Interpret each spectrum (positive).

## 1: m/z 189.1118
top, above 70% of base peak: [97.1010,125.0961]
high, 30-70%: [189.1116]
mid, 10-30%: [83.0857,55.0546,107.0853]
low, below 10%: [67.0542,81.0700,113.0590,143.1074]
Ion C9H17O4+, likely [M+H]+ of C9H16O4; structure open. Likely class: Fatty Acyls. RT = 3.3 min.
Peak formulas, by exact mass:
  189.1116 precursor
  143.1074 C8H15O2+ (loss of CH2O2)
  125.0961 C8H13O+ (loss of CH2O2 + H2O)
  113.0590 C6H9O2+ (loss of C3H8O2)
  107.0853 C8H11+ (loss of CH6O4)
  97.1010 C7H13+ (loss of C2H4O4)
  83.0857 C6H11+
  81.0700 C6H9+
  67.0542 C5H7+
  55.0546 C4H7+
Possible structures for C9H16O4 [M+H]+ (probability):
  Azelaic acid, O=C(O)CCCCCCCC(=O)O 25%
  3-ethylheptanedioic acid, CCC(CCCC(=O)O)CC(=O)O 3%
  3,4-dimethylheptanedioic acid, CC(CCC(=O)O)C(C)CC(=O)O 3%
  other 69%

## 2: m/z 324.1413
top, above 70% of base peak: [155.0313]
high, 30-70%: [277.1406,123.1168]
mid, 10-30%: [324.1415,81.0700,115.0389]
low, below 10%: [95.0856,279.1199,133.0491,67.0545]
Ion C14H23NNaO6+, likely [M+Na]+ of C14H23NO6; structure open. RT = 5.6 min.
Peak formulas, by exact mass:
  324.1415 precursor
  279.1199 C13H20NaO5+ (loss of CH3NO)
  155.0313 C5H8NaO4+
  123.1168 C9H15+
  115.0389 C5H7O3+
  95.0856 C7H11+
  81.0700 C6H9+

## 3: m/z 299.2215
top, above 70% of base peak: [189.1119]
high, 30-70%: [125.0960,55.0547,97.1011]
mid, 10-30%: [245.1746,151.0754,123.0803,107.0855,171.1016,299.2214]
The ion is C17H31O4+. RT = 6.1 min.
Peak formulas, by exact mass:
  299.2214 precursor
  245.1746 C13H25O4+ (loss of C4H6)
  189.1119 C9H17O4+
  171.1016 C9H15O3+
  151.0754 C9H11O2+
  125.0960 C8H13O+
  123.0803 C8H11O+
  107.0855 C8H11+
  97.1011 C7H13+
  55.0547 C4H7+

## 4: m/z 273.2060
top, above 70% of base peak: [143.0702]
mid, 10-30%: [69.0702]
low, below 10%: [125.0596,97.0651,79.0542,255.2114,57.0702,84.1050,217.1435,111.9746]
Ion C15H29O4+, likely [M+H]+ of C15H28O4; structure open. Likely class: Fatty Acyls. RT = 6.9 min.
Peak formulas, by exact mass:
  217.1435 C11H21O4+ (loss of C4H8)
  143.0702 C7H11O3+
  125.0596 C7H9O2+
  97.0651 C6H9O+
  79.0542 C6H7+
  69.0702 C5H9+
  57.0702 C4H9+
Possible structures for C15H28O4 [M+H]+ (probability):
  dibutyl heptanedioate, CCCCOC(=O)CCCCCC(=O)OCCCC 21%
  other 79%

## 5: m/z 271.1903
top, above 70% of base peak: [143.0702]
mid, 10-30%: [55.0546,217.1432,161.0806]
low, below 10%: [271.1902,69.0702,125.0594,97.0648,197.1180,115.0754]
The ion is C15H27O4+. RT = 5.3 min.
Peak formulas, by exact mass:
  271.1902 precursor
  217.1432 C11H21O4+ (loss of C4H6)
  197.1180 C11H17O3+ (loss of C4H10O)
  161.0806 C7H13O4+
  143.0702 C7H11O3+
  125.0594 C7H9O2+
  115.0754 C6H11O2+
  97.0648 C6H9O+
  69.0702 C5H9+
  55.0546 C4H7+

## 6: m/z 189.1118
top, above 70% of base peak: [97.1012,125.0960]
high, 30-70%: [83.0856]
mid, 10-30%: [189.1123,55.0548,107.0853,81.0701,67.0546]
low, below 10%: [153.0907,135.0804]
The ion is C9H17O4+. RT = 7.7 min.
Peak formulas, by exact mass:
  189.1123 precursor
  153.0907 C9H13O2+ (loss of 2 H2O)
  135.0804 C9H11O+ (loss of 3 H2O)
  125.0960 C8H13O+ (loss of CH2O2 + H2O)
  107.0853 C8H11+ (loss of CH6O4)
  97.1012 C7H13+ (loss of C2H4O4)
  83.0856 C6H11+
  81.0701 C6H9+
  67.0546 C5H7+
  55.0548 C4H7+

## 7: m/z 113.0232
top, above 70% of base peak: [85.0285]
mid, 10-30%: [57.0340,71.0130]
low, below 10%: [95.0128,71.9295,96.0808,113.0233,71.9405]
The ion is C5H5O3+. RT = 3.1 min.
Peak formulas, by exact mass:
  113.0233 precursor
  95.0128 C5H3O2+ (loss of H2O)
  85.0285 C4H5O2+ (loss of CO)
  71.0130 C3H3O2+ (loss of C2H2O)
  57.0340 C3H5O+ (loss of C2O2)

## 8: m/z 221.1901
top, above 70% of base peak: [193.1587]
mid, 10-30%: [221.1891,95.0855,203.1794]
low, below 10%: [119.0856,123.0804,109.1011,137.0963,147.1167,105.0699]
The ion is C15H25O+. RT = 3.6 min.
Peak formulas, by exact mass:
  221.1891 precursor
  203.1794 C15H23+ (loss of H2O)
  193.1587 C13H21O+ (loss of C2H4)
  147.1167 C11H15+ (loss of C4H10O)
  137.0963 C9H13O+ (loss of C6H12)
  123.0804 C8H11O+ (loss of C7H14)
  119.0856 C9H11+
  109.1011 C8H13+
  105.0699 C8H9+
  95.0855 C7H11+

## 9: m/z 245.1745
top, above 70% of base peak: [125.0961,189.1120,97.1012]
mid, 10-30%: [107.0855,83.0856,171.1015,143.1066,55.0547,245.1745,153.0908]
The ion is C13H25O4+. RT = 7.7 min.
Peak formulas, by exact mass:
  245.1745 precursor
  189.1120 C9H17O4+ (loss of C4H8)
  171.1015 C9H15O3+ (loss of C4H10O)
  143.1066 C8H15O2+
  125.0961 C8H13O+
  107.0855 C8H11+
  97.1012 C7H13+
  83.0856 C6H11+
  55.0547 C4H7+

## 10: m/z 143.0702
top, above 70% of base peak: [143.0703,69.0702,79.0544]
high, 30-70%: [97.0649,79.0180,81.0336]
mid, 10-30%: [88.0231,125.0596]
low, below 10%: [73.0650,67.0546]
The ion is C7H11O3+. RT = 7.0 min.
Peak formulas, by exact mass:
  143.0703 precursor
  125.0596 C7H9O2+ (loss of H2O)
  97.0649 C6H9O+ (loss of CH2O2)
  81.0336 C5H5O+ (loss of C2H6O2)
  79.0544 C6H7+ (loss of CH2O2 + H2O)
  79.0180 C5H3O+ (loss of C2H8O2)
  73.0650 C4H9O+ (loss of C3H2O2)
  69.0702 C5H9+ (loss of C2H2O3)
  67.0546 C5H7+ (loss of C2H4O3)

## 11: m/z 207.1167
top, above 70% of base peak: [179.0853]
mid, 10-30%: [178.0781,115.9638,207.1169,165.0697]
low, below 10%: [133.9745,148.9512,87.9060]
The ion is C16H15+. RT = 6.4 min.
Peak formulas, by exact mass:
  207.1169 precursor
  179.0853 C14H11+ (loss of C2H4)
  178.0781 C14H10+•
  165.0697 C13H9+ (loss of C3H6)

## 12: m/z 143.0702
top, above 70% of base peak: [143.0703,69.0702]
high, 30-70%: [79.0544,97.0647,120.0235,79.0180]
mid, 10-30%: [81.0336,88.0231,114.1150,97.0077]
The ion is C7H11O3+. RT = 4.7 min.
Peak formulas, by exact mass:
  143.0703 precursor
  97.0647 C6H9O+ (loss of CH2O2)
  81.0336 C5H5O+ (loss of C2H6O2)
  79.0544 C6H7+ (loss of CH2O2 + H2O)
  79.0180 C5H3O+ (loss of C2H8O2)
  69.0702 C5H9+ (loss of C2H2O3)

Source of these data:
Source given for the study: environmental samples
Acquired on: Q Exactive
Method: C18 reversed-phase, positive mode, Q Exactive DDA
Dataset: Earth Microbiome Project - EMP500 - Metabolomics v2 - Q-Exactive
